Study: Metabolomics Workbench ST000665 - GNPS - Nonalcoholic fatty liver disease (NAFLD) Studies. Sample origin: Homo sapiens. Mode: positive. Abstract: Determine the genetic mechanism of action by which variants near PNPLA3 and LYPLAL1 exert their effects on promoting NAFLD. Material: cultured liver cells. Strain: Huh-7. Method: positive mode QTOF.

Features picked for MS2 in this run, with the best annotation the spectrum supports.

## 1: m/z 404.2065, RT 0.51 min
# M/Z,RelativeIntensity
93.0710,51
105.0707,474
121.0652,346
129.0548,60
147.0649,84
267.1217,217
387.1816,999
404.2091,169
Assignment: Ion C22H30NO6+, likely [M+NH4]+ of C22H26O6; structure open.
Peaks: m/z 93.0710 C7H9+; m/z 105.0707 C8H9+; m/z 121.0652 C8H9O+; m/z 129.0548 C6H9O3+; m/z 147.0649 C6H11O4+; m/z 267.1217 C14H19O5+; m/z 387.1816 C22H27O6+ loss of NH3; m/z 404.2091 C22H30NO6+ precursor
Possible structures for C22H26O6 [M+NH4]+ (probability): Cc1ccc(C2OC3COC(c4ccc(C)cc4)OC3C(C(O)CO)O2)cc1, p=47%; Cc1cccc(C2OC3COC(c4cccc(C)c4)OC3C(C(O)CO)O2)c1, p=6%; Cc1ccccc1C1OC2COC(c3ccccc3C)OC2C(C(O)CO)O1, p=5%; Cc1ccc(C2OCC(C3OC(c4ccc(C)cc4)OC3C(O)CO)O2)cc1, p=4%; not listed, p=38%

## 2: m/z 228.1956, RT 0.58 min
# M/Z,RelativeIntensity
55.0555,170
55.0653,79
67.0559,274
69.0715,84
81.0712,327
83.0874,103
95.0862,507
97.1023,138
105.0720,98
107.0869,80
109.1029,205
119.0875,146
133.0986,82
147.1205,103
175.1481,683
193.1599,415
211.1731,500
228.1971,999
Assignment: Composition C13H26NO2+; not identified further.
Peaks: m/z 55.0555 C4H7+; m/z 81.0712 C6H9+; m/z 95.0862 C7H11+; m/z 97.1023 C7H13+; m/z 107.0869 C8H11+; m/z 175.1481 C13H19+ loss of 2 H2O + NH3; m/z 193.1599 C13H21O+ loss of H2O + NH3; m/z 228.1971 C13H26NO2+ precursor

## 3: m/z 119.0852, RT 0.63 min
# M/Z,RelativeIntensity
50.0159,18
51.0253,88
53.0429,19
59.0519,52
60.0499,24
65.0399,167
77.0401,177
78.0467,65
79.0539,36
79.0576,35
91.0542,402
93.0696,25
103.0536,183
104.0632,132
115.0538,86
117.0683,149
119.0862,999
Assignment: Composition C9H11+; not identified further.
Peaks: m/z 65.0399 C5H5+ loss of C4H6; m/z 78.0467 C6H6+•; m/z 79.0539 C6H7+ loss of C3H4; m/z 91.0542 C7H7+ loss of C2H4; m/z 93.0696 C7H9+ loss of C2H2; m/z 103.0536 C8H7+ loss of CH4; m/z 104.0632 C8H8+•; m/z 119.0862 C9H11+ precursor

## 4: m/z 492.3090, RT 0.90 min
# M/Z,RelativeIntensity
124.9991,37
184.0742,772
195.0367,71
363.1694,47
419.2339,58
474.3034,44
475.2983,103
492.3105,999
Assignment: [M+H]+ of LPC 16:2, C24H46NO7P (rule-based lipid annotation).
Peaks: m/z 124.9991 C2H6O4P+; m/z 184.0742 C5H15NO4P+; m/z 492.3105 C24H47NO7P+ precursor

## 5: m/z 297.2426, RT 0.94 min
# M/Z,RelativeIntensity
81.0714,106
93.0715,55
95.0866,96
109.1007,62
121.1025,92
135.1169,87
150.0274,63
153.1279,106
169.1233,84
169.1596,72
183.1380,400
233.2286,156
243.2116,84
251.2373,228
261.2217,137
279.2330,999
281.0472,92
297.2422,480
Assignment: Composition C18H33O3+; not identified further.
Peaks: m/z 95.0866 C7H11+; m/z 109.1007 C8H13+; m/z 121.1025 C9H13+; m/z 135.1169 C10H15+; m/z 153.1279 C10H17O+; m/z 169.1233 C10H17O2+; m/z 169.1596 C11H21O+; m/z 183.1380 C11H19O2+; m/z 233.2286 C17H29+ loss of CH2O2 + H2O; m/z 243.2116 C18H27+ loss of 3 H2O; m/z 251.2373 C17H31O+ loss of CH2O2; m/z 261.2217 C18H29O+ loss of 2 H2O; m/z 279.2330 C18H31O2+ loss of H2O; m/z 297.2422 C18H33O3+ precursor

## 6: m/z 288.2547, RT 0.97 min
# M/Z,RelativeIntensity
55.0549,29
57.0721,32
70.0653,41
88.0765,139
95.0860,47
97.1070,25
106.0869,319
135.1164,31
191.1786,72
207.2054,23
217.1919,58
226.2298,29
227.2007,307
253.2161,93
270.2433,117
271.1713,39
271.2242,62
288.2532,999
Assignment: Composition C16H34NO3+; not identified further.
Peaks: m/z 55.0549 C4H7+; m/z 70.0653 C4H8N+; m/z 88.0765 C4H10NO+; m/z 95.0860 C7H11+; m/z 106.0869 C4H12NO2+; m/z 135.1164 C10H15+; m/z 227.2007 C14H27O2+ loss of C2H7NO; m/z 253.2161 C16H29O2+ loss of H2O + NH3; m/z 270.2433 C16H32NO2+ loss of H2O; m/z 288.2532 C16H34NO3+ precursor

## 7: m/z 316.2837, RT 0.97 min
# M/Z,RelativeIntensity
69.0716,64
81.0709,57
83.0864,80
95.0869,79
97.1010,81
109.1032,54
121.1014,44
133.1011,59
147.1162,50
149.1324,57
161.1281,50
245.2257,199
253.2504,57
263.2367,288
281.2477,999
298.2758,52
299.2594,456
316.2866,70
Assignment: Ion C18H38NO3+, likely [M+NH4]+ of C18H34O3; structure open. Class: Fatty Acyls.
Peaks: m/z 81.0709 C6H9+; m/z 83.0864 C6H11+; m/z 95.0869 C7H11+; m/z 97.1010 C7H13+; m/z 121.1014 C9H13+; m/z 133.1011 C10H13+; m/z 147.1162 C11H15+; m/z 149.1324 C11H17+; m/z 245.2257 C18H29+ loss of H9NO3; m/z 263.2367 C18H31O+ loss of 2 H2O + NH3; m/z 281.2477 C18H33O2+ loss of H2O + NH3; m/z 298.2758 C18H36NO2+ loss of H2O; m/z 299.2594 C18H35O3+ loss of NH3; m/z 316.2866 C18H38NO3+ precursor
Possible structures for C18H34O3 [M+NH4]+ (probability): 10-Oxooctadecanoic acid, CCCCCCCCC(=O)CCCCCCCCC(=O)O, p=19%; FA 18:1+1O, CCCCCCCCC1OC1CCCCCCCC(=O)O, p=13%; 9-Oxooctadecanoic acid, CCCCCCCCCC(=O)CCCCCCCC(=O)O, p=10%; 8-oxo-octadecanoic acid, CCCCCCCCCCC(=O)CCCCCCC(=O)O, p=3%; 12-Oxooctadecanoic acid, CCCCCCC(=O)CCCCCCCCCCC(=O)O, p=3%; not listed, p=52%

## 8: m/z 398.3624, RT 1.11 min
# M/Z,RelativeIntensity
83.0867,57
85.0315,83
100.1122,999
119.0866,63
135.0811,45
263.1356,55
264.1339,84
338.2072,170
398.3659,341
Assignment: Composition C24H48NO3+; not identified further.
Peaks: m/z 83.0867 C6H11+; m/z 100.1122 C6H14N+; m/z 119.0866 C9H11+; m/z 135.0811 C9H11O+; m/z 398.3659 C24H48NO3+ precursor

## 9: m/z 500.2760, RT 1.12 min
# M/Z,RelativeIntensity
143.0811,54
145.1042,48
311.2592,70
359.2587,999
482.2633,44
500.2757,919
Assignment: lysophosphatidylethanolamine; LPE 20:5; C25H42NO7P; [M+H]+.
Peaks: m/z 311.2592 C19H35O3+; m/z 359.2587 C23H35O3+; m/z 500.2757 C25H43NO7P+ precursor

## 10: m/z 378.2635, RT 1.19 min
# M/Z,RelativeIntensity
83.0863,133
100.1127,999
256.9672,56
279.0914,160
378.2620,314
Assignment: Ion C22H36NO4+, likely [M+H]+ of C22H35NO4; structure open.
Peaks: m/z 83.0863 C6H11+; m/z 100.1127 C6H14N+; m/z 378.2620 C22H36NO4+ precursor

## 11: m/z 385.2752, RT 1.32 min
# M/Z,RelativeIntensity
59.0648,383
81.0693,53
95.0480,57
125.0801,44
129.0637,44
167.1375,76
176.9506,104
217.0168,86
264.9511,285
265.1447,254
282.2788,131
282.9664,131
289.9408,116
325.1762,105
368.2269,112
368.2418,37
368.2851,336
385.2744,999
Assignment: Unassigned.

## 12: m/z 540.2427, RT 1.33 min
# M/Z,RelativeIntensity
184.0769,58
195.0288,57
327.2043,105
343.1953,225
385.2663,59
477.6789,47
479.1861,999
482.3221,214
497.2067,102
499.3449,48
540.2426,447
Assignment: Unknown.

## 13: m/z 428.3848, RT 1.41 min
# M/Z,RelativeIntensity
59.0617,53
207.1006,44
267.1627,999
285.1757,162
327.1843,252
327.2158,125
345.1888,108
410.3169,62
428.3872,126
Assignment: Unknown.

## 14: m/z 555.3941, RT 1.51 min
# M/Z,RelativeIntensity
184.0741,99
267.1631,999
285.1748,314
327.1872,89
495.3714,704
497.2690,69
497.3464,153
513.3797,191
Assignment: Unassigned.

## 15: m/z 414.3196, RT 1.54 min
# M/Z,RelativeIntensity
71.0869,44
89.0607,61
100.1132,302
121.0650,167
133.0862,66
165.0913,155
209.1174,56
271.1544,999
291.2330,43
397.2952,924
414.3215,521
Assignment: Composition C23H44NO5+; not identified further.
Peaks: m/z 71.0869 C5H11+; m/z 121.0650 C8H9O+; m/z 165.0913 C10H13O2+; m/z 209.1174 C12H17O3+; m/z 271.1544 C14H23O5+; m/z 397.2952 C23H41O5+ loss of NH3; m/z 414.3215 C23H44NO5+ precursor

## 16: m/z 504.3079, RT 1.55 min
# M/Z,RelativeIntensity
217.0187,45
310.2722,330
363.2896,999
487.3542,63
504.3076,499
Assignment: [M+H]+ of LPE 20:3, C25H46NO7P (rule-based lipid annotation).
Peaks: m/z 363.2896 C23H39O3+; m/z 504.3076 C25H47NO7P+ precursor

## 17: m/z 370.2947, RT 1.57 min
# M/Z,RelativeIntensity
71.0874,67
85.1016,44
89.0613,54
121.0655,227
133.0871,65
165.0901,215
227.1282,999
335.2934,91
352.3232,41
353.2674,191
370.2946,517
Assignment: Ion C21H40NO4+, likely [M+NH4]+ of C21H36O4; structure open.
Peaks: m/z 85.1016 C6H13+; m/z 121.0655 C8H9O+; m/z 227.1282 C12H19O4+; m/z 353.2674 C21H37O4+ loss of NH3; m/z 370.2946 C21H40NO4+ precursor
Possible structures for C21H36O4 [M+NH4]+ (probability): CCCCCCC(C)(C)c1ccc(OCCOCCOCCO)cc1, p=43%; 2-[2-[2-(4-nonylphenoxy)ethoxy]ethoxy]ethanol, CCCCCCCCCc1ccc(OCCOCCOCCO)cc1, p=3%; not listed, p=54%

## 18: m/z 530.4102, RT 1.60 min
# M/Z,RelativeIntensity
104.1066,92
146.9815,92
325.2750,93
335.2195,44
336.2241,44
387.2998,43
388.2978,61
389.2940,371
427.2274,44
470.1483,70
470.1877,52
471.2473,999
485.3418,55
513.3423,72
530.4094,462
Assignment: Unknown.

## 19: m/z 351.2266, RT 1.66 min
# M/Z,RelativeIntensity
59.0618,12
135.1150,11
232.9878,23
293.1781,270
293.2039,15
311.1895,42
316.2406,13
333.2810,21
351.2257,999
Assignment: Unknown.

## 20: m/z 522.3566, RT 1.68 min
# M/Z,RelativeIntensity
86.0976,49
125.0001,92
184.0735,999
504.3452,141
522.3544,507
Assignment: Composition C26H53NO7P+; not identified further.
Peaks: m/z 86.0976 C5H12N+; m/z 125.0001 C2H6O4P+; m/z 184.0735 C5H15NO4P+; m/z 504.3452 C26H51NO6P+ loss of H2O; m/z 522.3544 C26H53NO7P+ precursor

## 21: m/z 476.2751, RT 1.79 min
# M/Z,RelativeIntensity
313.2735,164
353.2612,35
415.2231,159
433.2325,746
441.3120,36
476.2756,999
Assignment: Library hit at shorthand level: LPE 16:0 | C21H44NO7P | [M+Na]+.
Peaks: m/z 313.2735 C19H37O3+; m/z 415.2231 C19H37NaO6P+ loss of C2H7NO; m/z 433.2325 C19H39NaO7P+ loss of C2H5N; m/z 476.2756 C21H44NNaO7P+ precursor

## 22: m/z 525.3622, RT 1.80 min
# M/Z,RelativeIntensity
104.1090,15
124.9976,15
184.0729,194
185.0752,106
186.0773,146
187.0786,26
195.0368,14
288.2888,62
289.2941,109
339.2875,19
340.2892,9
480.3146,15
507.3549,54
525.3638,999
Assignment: Unassigned.

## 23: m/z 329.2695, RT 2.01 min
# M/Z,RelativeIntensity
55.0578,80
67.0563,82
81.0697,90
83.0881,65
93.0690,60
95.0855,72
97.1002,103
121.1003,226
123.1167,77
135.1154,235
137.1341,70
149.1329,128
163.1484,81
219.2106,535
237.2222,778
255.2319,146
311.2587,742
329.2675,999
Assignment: Ion C19H37O4+, likely [M+H]+ of C19H36O4; structure open.
Peaks: m/z 81.0697 C6H9+; m/z 95.0855 C7H11+; m/z 123.1167 C9H15+; m/z 149.1329 C11H17+; m/z 163.1484 C12H19+; m/z 219.2106 C16H27+; m/z 237.2222 C16H29O+ loss of C3H8O3; m/z 255.2319 C16H31O2+ loss of C3H6O2; m/z 311.2587 C19H35O3+ loss of H2O; m/z 329.2675 C19H37O4+ precursor

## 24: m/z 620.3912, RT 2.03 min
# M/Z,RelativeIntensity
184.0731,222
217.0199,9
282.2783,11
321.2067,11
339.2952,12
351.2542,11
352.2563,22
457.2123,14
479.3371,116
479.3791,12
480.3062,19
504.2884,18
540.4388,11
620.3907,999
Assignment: Composition C31H59NO9P+; not identified further. Class: Glycerophospholipids.
Peaks: m/z 184.0731 C5H15NO4P+; m/z 282.2783 C18H36NO+; m/z 321.2067 C19H29O4+; m/z 351.2542 C21H35O4+; m/z 479.3371 C28H47O6+; m/z 504.2884 C28H43NO5P+; m/z 620.3907 C31H59NO9P+ precursor

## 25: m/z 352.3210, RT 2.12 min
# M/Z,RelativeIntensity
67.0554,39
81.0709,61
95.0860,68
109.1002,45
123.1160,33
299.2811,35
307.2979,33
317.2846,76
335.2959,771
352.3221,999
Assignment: Composition C22H42NO2+; not identified further.
Peaks: m/z 67.0554 C5H7+; m/z 81.0709 C6H9+; m/z 95.0860 C7H11+; m/z 317.2846 C22H37O+ loss of H2O + NH3; m/z 335.2959 C22H39O2+ loss of NH3; m/z 352.3221 C22H42NO2+ precursor

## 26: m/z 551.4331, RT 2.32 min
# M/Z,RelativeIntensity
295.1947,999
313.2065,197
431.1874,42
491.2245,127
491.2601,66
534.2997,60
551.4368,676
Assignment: No annotation.

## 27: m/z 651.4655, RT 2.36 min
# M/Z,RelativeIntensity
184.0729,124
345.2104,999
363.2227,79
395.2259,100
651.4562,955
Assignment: Not annotated.

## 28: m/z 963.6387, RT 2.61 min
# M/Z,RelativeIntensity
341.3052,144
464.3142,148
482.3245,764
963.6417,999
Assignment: Composition C46H97N2O14P2+; not identified further. Class: Glycerophospholipids.
Peaks: m/z 341.3052 C21H41O3+; m/z 482.3245 C23H49NO7P+; m/z 963.6417 C46H97N2O14P2+ precursor

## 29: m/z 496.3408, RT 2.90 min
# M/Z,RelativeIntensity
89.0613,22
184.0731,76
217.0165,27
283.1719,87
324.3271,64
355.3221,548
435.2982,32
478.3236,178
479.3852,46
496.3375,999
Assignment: Precursor ion composition C24H51NO7P+; no structure assigned.
Peaks: m/z 184.0731 C5H15NO4P+; m/z 324.3271 C21H42NO+; m/z 355.3221 C22H43O3+; m/z 496.3375 C24H51NO7P+ precursor
